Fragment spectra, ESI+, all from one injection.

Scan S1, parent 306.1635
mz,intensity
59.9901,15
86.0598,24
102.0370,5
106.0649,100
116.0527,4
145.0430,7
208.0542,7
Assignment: C16H23N3OS, [M+H]+: buprofezin or an isomer (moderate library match). CC(C)N1C(=O)N(c2ccccc2)CSC1=NC(C)(C)C. It comes off at 636 s.
Peaks:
86.0598 = C4H8NO+
106.0649 = C7H8N+
116.0527 = C5H10NS+
145.0430 = C5H9N2OS+
208.0542 = C9H10N3OS+

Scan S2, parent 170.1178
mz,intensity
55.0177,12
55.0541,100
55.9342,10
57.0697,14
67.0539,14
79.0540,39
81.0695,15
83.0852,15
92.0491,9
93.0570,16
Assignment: Ion formula C9H16NO2+; adduct and structure open. Estimated probability 0.99. It comes off at 678 s.
Peaks:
55.0177 = C3H3O+
55.0541 = C4H7+
57.0697 = C4H9+
67.0539 = C5H7+
79.0540 = C6H7+
81.0695 = C6H9+
83.0852 = C6H11+
92.0491 = C6H6N+
93.0570 = C6H7N+•
Possible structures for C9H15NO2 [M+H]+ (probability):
azecane-2,10-dione, O=C1CCCCCCCC(=O)N1, p=0.10
not listed, p=0.90

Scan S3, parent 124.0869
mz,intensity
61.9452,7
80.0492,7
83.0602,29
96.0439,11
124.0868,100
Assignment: Ion formula C6H10N3+; adduct and structure open. Estimated probability 0.99. It comes off at 688 s.
Peaks:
80.0492 = C5H6N+
83.0602 = C4H7N2+
124.0868 = C6H10N3+ precursor

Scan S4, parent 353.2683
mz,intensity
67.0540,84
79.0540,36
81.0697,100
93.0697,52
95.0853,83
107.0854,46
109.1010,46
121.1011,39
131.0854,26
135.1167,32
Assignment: [M+H]+ of MG 18:3, C21H36O4. Estimated probability 0.93. It comes off at 636 s.
Peaks:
67.0540 = C5H7+
79.0540 = C6H7+
81.0697 = C6H9+
93.0697 = C7H9+
95.0853 = C7H11+
107.0854 = C8H11+
109.1010 = C8H13+
121.1011 = C9H13+
131.0854 = C10H11+
135.1167 = C10H15+

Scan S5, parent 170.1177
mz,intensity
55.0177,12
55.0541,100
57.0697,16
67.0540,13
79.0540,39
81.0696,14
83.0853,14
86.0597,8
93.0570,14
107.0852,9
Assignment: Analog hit: Azelaic acid | O=C(O)CCCCCCCC(=O)O | [M+H-H2O]+ | delta -0.9840 | +HN -O. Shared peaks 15, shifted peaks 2. Ion formula C9H16NO2+. The formula is firmer than the structure. It comes off at 723 s.
Peaks:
55.0177 = C3H3O+
55.0541 = C4H7+
67.0540 = C5H7+
79.0540 = C6H7+
81.0696 = C6H9+
83.0853 = C6H11+
86.0597 = C4H8NO+
107.0852 = C8H11+

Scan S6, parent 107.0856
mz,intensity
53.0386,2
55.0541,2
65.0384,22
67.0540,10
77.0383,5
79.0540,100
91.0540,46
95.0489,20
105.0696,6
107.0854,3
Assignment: Ion formula C8H11+; adduct and structure open. Estimated probability 1.00. It comes off at 797 s.
Peaks:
65.0384 = C5H5+
67.0540 = C5H7+
77.0383 = C6H5+
79.0540 = C6H7+
91.0540 = C7H7+
107.0854 = C8H11+ precursor

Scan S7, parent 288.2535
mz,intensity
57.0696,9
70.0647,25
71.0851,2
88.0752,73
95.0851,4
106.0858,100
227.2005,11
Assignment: Putatively Lauryl diethanolamide (C16H33NO3, [M+H]+): CCCCCCCCCCCC(=O)N(CCO)CCO Chain isomers are possible. It comes off at 635 s.
Peaks:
57.0696 = C4H9+
70.0647 = C4H8N+
71.0851 = C5H11+
88.0752 = C4H10NO+
95.0851 = C7H11+
106.0858 = C4H12NO2+
227.2005 = C14H27O2+

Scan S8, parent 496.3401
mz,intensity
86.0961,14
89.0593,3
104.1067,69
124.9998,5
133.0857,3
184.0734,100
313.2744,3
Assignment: LPC 16:0, C24H50NO7P, [M+H]+; lysophosphatidylcholine by its class-specific fragments. Branching and the place of the chain on the backbone are not determined. It comes off at 745 s.
Peaks:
86.0961 = C5H12N+
104.1067 = C5H14NO+
124.9998 = C2H6O4P+
184.0734 = C5H15NO4P+

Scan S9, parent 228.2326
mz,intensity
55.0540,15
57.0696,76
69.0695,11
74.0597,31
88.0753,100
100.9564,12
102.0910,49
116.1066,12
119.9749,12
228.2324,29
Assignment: [M+H]+ of C14H29NO: Tetradecanamide, CCCCCCCCCCCCCC(N)=O, or an isomer much like it. Estimated probability 0.91. It comes off at 783 s.
Peaks:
55.0540 = C4H7+
57.0696 = C4H9+
69.0695 = C5H9+
74.0597 = C3H8NO+
88.0753 = C4H10NO+
102.0910 = C5H12NO+
116.1066 = C6H14NO+
228.2324 = C14H30NO+ precursor
Possible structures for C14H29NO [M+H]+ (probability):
Tetradecanamide, CCCCCCCCCCCCCC(N)=O, p=0.91
not listed, p=0.09

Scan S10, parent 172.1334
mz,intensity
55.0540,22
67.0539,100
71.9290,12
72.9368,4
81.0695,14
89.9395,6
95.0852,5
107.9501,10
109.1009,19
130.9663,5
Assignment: Ion formula C9H18NO2+; adduct and structure open. Estimated probability 0.99. It comes off at 699 s.
Peaks:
55.0540 = C4H7+
67.0539 = C5H7+
81.0695 = C6H9+
95.0852 = C7H11+
109.1009 = C8H13+

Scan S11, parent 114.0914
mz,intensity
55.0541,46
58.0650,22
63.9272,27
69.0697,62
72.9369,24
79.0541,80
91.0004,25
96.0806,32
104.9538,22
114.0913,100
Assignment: Ion formula C6H12NO+; adduct and structure open. Estimated probability 1.00. It comes off at 800 s.
Peaks:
55.0541 = C4H7+
58.0650 = C3H8N+
69.0697 = C5H9+
79.0541 = C6H7+
96.0806 = C6H10N+
114.0913 = C6H12NO+ precursor

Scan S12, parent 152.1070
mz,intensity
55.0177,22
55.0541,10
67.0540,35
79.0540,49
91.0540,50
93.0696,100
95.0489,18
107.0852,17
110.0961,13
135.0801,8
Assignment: Ion formula C9H14NO+; adduct and structure open. Estimated probability 1.00. It comes off at 796 s.
Peaks:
55.0177 = C3H3O+
55.0541 = C4H7+
67.0540 = C5H7+
79.0540 = C6H7+
91.0540 = C7H7+
93.0696 = C7H9+
95.0489 = C6H7O+
107.0852 = C8H11+
110.0961 = C7H12N+
135.0801 = C9H11O+
Possible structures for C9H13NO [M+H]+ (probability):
4-cyclohex-3-en-1-ylazetidin-2-one, O=C1CC(C2CC=CCC2)N1, p=0.14
not listed, p=0.86

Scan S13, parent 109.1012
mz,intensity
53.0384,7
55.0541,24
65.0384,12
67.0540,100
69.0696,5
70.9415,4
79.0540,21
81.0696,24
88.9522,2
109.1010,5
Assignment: Ion formula C8H13+; adduct and structure open. Estimated probability 1.00. It comes off at 795 s.
Peaks:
53.0384 = C4H5+
55.0541 = C4H7+
65.0384 = C5H5+
67.0540 = C5H7+
69.0696 = C5H9+
79.0540 = C6H7+
81.0696 = C6H9+
109.1010 = C8H13+ precursor

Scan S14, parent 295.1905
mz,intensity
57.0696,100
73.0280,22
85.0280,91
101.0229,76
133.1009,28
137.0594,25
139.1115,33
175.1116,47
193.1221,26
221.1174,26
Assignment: Ion formula C17H27O4+; adduct and structure open. Estimated probability 1.00. It comes off at 609 s.
Peaks:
57.0696 = C4H9+
73.0280 = C3H5O2+
85.0280 = C4H5O2+
101.0229 = C4H5O3+
133.1009 = C10H13+
137.0594 = C8H9O2+
139.1115 = C9H15O+
175.1116 = C12H15O+
193.1221 = C12H17O2+
221.1174 = C13H17O3+

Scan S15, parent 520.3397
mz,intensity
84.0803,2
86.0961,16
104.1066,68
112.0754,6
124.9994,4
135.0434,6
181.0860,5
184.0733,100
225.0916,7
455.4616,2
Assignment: Fragments are those of a lysophosphatidylcholine. Mass fits LPC 18:2, C26H50NO7P, as [M+H]+. It comes off at 707 s.
Peaks:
86.0961 = C5H12N+
104.1066 = C5H14NO+
112.0754 = C6H10NO+
124.9994 = C2H6O4P+
135.0434 = C8H7O2+
181.0860 = C10H13O3+
184.0733 = C5H15NO4P+

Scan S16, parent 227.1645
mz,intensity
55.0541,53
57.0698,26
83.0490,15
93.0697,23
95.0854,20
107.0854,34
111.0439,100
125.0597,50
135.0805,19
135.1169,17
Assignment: C13H23O3+; most likely C13H22O3 as [M+H]+. No structure assigned. Estimated probability 0.97. It comes off at 685 s.
Peaks:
55.0541 = C4H7+
57.0698 = C4H9+
83.0490 = C5H7O+
93.0697 = C7H9+
95.0854 = C7H11+
107.0854 = C8H11+
111.0439 = C6H7O2+
125.0597 = C7H9O2+
135.1169 = C10H15+

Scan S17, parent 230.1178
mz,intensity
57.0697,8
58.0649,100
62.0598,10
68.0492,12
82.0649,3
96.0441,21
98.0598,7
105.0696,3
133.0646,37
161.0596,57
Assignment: Ion formula C14H16NO2+; adduct and structure open. Estimated probability 0.99. It comes off at 579 s.
Peaks:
57.0697 = C4H9+
58.0649 = C3H8N+
62.0598 = C2H8NO+
68.0492 = C4H6N+
96.0441 = C5H6NO+
98.0598 = C5H8NO+
133.0646 = C9H9O+
161.0596 = C10H9O2+

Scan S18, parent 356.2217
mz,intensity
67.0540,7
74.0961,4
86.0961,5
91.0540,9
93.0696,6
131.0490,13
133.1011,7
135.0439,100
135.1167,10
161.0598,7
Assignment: Ion formula C22H30NO3+; adduct and structure open. Estimated probability 1.00. It comes off at 731 s.
Peaks:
67.0540 = C5H7+
86.0961 = C5H12N+
91.0540 = C7H7+
93.0696 = C7H9+
131.0490 = C9H7O+
133.1011 = C10H13+
135.0439 = C8H7O2+
135.1167 = C10H15+
161.0598 = C10H9O2+

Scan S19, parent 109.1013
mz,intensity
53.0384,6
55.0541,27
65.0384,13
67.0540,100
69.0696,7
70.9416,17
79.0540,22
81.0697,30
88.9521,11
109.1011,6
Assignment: Ion formula C8H13+; adduct and structure open. Estimated probability 1.00. It comes off at 749 s.
Peaks:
53.0384 = C4H5+
55.0541 = C4H7+
65.0384 = C5H5+
67.0540 = C5H7+
69.0696 = C5H9+
79.0540 = C6H7+
81.0697 = C6H9+
109.1011 = C8H13+ precursor

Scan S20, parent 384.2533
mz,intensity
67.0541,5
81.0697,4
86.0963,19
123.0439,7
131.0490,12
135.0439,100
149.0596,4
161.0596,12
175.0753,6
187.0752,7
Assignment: C24H33NO3, seen as [M+H]+. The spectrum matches guineensine, CC(C)CNC(=O)C=CC=CCCCCCCC=Cc1ccc2c(c1)OCO2 (MSI level 2). The spectrum does not place double bonds or branches. It comes off at 800 s.
Peaks:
67.0541 = C5H7+
81.0697 = C6H9+
86.0963 = C5H12N+
123.0439 = C7H7O2+
131.0490 = C9H7O+
135.0439 = C8H7O2+
149.0596 = C9H9O2+
161.0596 = C10H9O2+
175.0753 = C11H11O2+
187.0752 = C12H11O2+

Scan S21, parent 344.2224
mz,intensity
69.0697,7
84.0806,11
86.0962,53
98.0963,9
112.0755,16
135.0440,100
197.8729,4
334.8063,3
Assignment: C21H29NO3, seen as [M+H]+. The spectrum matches Piperolein B, O=C(CCCCCCC=Cc1ccc2c(c1)OCO2)N1CCCCC1 (MSI level 2). Stereochemistry is not determined. It comes off at 738 s.
Peaks:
69.0697 = C5H9+
84.0806 = C5H10N+ tetrahydropyridinium (piperidine type)
86.0962 = C5H12N+ from *N1CCCCC1
98.0963 = C6H12N+
112.0755 = C6H10NO+ from *C(=O)N1CCCCC1
135.0440 = C8H7O2+

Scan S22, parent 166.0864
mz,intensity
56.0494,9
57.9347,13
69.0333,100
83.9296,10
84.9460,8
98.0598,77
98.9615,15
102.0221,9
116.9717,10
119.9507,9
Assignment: C9H12NO2+; most likely C9H11NO2 as [M+H]+. No structure assigned. Estimated probability 0.93. It comes off at 665 s.
Peaks:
56.0494 = C3H6N+
69.0333 = C4H5O+
98.0598 = C5H8NO+

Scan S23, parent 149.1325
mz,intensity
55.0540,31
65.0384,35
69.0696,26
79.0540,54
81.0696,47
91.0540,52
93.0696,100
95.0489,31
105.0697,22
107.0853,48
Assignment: Ion formula C11H17+; adduct and structure open. Estimated probability 1.00. It comes off at 714 s.
Peaks:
55.0540 = C4H7+
65.0384 = C5H5+
69.0696 = C5H9+
79.0540 = C6H7+
81.0696 = C6H9+
91.0540 = C7H7+
93.0696 = C7H9+
105.0697 = C8H9+
107.0853 = C8H11+

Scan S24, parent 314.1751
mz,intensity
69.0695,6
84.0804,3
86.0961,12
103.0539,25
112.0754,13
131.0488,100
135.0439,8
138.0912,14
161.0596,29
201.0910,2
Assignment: Ion formula C19H24NO3+; adduct and structure open. Class: Benzodioxoles. Estimated probability 1.00. It comes off at 630 s.
Peaks:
69.0695 = C5H9+
86.0961 = C5H12N+
103.0539 = C8H7+
112.0754 = C6H10NO+
131.0488 = C9H7O+
135.0439 = C8H7O2+
138.0912 = C8H12NO+
161.0596 = C10H9O2+

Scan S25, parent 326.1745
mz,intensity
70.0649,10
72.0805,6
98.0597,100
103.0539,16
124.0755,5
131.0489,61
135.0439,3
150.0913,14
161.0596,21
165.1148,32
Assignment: Ion formula C20H24NO3+; adduct and structure open. Class: Benzodioxoles. Estimated probability 1.00. It comes off at 641 s.
Peaks:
70.0649 = C4H8N+
72.0805 = C4H10N+
98.0597 = C5H8NO+
103.0539 = C8H7+
124.0755 = C7H10NO+
131.0489 = C9H7O+
150.0913 = C9H12NO+
161.0596 = C10H9O2+
165.1148 = C10H15NO+•

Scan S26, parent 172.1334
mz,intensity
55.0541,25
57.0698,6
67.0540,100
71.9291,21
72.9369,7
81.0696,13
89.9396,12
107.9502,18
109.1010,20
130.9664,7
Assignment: Ion formula C9H18NO2+; adduct and structure open. Estimated probability 0.99. It comes off at 735 s.
Peaks:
55.0541 = C4H7+
57.0698 = C4H9+
67.0540 = C5H7+
81.0696 = C6H9+
109.1010 = C8H13+

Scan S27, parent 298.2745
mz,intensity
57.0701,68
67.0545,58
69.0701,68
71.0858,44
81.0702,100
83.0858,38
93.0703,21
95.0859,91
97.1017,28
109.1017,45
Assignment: Ion formula C18H36NO2+; adduct and structure open. Estimated probability 1.00. It comes off at 755 s.
Peaks:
57.0701 = C4H9+
67.0545 = C5H7+
69.0701 = C5H9+
71.0858 = C5H11+
81.0702 = C6H9+
83.0858 = C6H11+
93.0703 = C7H9+
95.0859 = C7H11+
97.1017 = C7H13+
109.1017 = C8H13+

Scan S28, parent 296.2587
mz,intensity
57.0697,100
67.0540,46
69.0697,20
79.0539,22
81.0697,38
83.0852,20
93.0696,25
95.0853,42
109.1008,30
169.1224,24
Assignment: Ion formula C18H34NO2+; adduct and structure open. Estimated probability 0.99. It comes off at 733 s.
Peaks:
57.0697 = C4H9+
67.0540 = C5H7+
69.0697 = C5H9+
79.0539 = C6H7+
81.0697 = C6H9+
83.0852 = C6H11+
93.0696 = C7H9+
95.0853 = C7H11+
109.1008 = C8H13+
169.1224 = C10H17O2+

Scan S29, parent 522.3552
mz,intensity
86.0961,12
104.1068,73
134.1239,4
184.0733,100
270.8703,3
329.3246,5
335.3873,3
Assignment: lysophosphatidylcholine; LPC 18:1; C26H52NO7P; [M+H]+. The chain is known only by its carbons and double bonds. It comes off at 764 s.
Peaks:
86.0961 = C5H12N+
104.1068 = C5H14NO+
184.0733 = C5H15NO4P+

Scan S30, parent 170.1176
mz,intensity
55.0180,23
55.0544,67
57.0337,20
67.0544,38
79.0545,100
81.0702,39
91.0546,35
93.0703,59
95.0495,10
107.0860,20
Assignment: Ion formula C9H16NO2+; adduct and structure open. Estimated probability 0.99. It comes off at 796 s.
Peaks:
55.0180 = C3H3O+
55.0544 = C4H7+
57.0337 = C3H5O+
67.0544 = C5H7+
79.0545 = C6H7+
81.0702 = C6H9+
91.0546 = C7H7+
93.0703 = C7H9+
95.0495 = C6H7O+
107.0860 = C8H11+

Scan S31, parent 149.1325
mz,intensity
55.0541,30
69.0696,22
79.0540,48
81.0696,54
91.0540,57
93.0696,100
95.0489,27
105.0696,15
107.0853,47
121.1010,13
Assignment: Ion formula C11H17+; adduct and structure open. Estimated probability 1.00. It comes off at 783 s.
Peaks:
55.0541 = C4H7+
69.0696 = C5H9+
79.0540 = C6H7+
81.0696 = C6H9+
91.0540 = C7H7+
93.0696 = C7H9+
105.0696 = C8H9+
107.0853 = C8H11+
121.1010 = C9H13+

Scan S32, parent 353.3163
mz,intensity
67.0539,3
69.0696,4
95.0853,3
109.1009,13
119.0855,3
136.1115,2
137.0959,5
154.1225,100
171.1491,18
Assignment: C21H41N2O2+; most likely C21H40N2O2 as [M+H]+. No structure assigned. Estimated probability 0.89. It comes off at 730 s.
Peaks:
109.1009 = C8H13+
137.0959 = C9H13O+
154.1225 = C9H16NO+
171.1491 = C9H19N2O+

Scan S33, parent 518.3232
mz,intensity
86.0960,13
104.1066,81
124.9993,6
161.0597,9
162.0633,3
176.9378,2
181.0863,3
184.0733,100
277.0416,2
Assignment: Fragments are those of a lysophosphatidylcholine. Mass fits LPC 18:3, C26H48NO7P, as [M+H]+. The chain is known only by its carbons and double bonds. It comes off at 659 s.
Peaks:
86.0960 = C5H12N+
104.1066 = C5H14NO+
124.9993 = C2H6O4P+
161.0597 = C10H9O2+
184.0733 = C5H15NO4P+

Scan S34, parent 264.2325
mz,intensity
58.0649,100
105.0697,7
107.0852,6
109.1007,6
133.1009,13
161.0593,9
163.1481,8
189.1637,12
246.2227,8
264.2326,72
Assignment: Ion formula C17H30NO+; adduct and structure open. Estimated probability 1.00. It comes off at 749 s.
Peaks:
58.0649 = C3H8N+
105.0697 = C8H9+
107.0852 = C8H11+
109.1007 = C8H13+
133.1009 = C10H13+
163.1481 = C12H19+
189.1637 = C14H21+
264.2326 = C17H30NO+ precursor

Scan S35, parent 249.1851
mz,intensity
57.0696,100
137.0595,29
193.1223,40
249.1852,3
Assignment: Ion formula C16H25O2+; adduct and structure open. Estimated probability 1.00. It comes off at 705 s.
Peaks:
57.0696 = C4H9+
137.0595 = C8H9O2+
193.1223 = C12H17O2+
249.1852 = C16H25O2+ precursor

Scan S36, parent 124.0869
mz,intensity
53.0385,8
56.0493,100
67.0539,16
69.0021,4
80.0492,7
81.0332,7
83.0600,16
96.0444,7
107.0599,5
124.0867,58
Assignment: Ion formula C6H10N3+; adduct and structure open. Estimated probability 0.99. It comes off at 656 s.
Peaks:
53.0385 = C4H5+
56.0493 = C3H6N+
67.0539 = C5H7+
80.0492 = C5H6N+
83.0600 = C4H7N2+
107.0599 = C6H7N2+
124.0867 = C6H10N3+ precursor

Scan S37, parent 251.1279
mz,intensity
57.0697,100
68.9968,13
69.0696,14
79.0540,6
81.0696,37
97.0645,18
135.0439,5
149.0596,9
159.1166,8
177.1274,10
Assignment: C14H19O4+; most likely C14H18O4 as [M+H]+. No structure assigned. Estimated probability 0.99. It comes off at 619 s.
Peaks:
57.0697 = C4H9+
68.9968 = C3HO2+
69.0696 = C5H9+
79.0540 = C6H7+
81.0696 = C6H9+
97.0645 = C6H9O+
135.0439 = C8H7O2+
149.0596 = C9H9O2+
159.1166 = C12H15+
177.1274 = C12H17O+
Possible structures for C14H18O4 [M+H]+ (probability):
3,6-ditert-butylfuro[3,2-b]furan-2,5-dione, CC(C)(C)C1=C2OC(=O)C(C(C)(C)C)=C2OC1=O, p=0.10
1,4-ditert-butylfuro[3,4-c]furan-3,6-dione, CC(C)(C)C1=C2C(=O)OC(C(C)(C)C)=C2C(=O)O1, p=0.07
C=CC1(C)COC(=O)C12OC(C(C)CC)=CC2=O, p=0.06
not listed, p=0.77

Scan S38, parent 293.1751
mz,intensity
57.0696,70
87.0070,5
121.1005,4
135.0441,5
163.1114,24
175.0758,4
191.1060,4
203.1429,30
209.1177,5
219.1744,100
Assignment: C17H25O4+; most likely C17H24O4 as [M+H]+. No structure assigned. Estimated probability 0.99. It comes off at 670 s.
Peaks:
57.0696 = C4H9+
87.0070 = C3H3O3+
121.1005 = C9H13+
135.0441 = C8H7O2+
163.1114 = C11H15O+
175.0758 = C11H11O2+
203.1429 = C14H19O+
209.1177 = C12H17O3+
219.1744 = C15H23O+
Possible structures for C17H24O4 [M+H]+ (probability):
3-(3,5-ditert-butyl-4-hydroxyphenyl)-2-oxopropanoic acid, CC(C)(C)c1cc(CC(=O)C(=O)O)cc(C(C)(C)C)c1O, p=0.48
not listed, p=0.52

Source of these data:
Sample origin: Piper
Mass spectrometer: Orbitrap ID-X
Preparation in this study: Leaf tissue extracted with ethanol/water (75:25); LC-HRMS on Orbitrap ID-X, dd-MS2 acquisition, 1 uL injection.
Extract: ethanol/water 75:25
Material: leaf
Method: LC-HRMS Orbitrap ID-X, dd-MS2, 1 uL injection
Dataset: Piper Plants LC-HRMS Screening
Tags: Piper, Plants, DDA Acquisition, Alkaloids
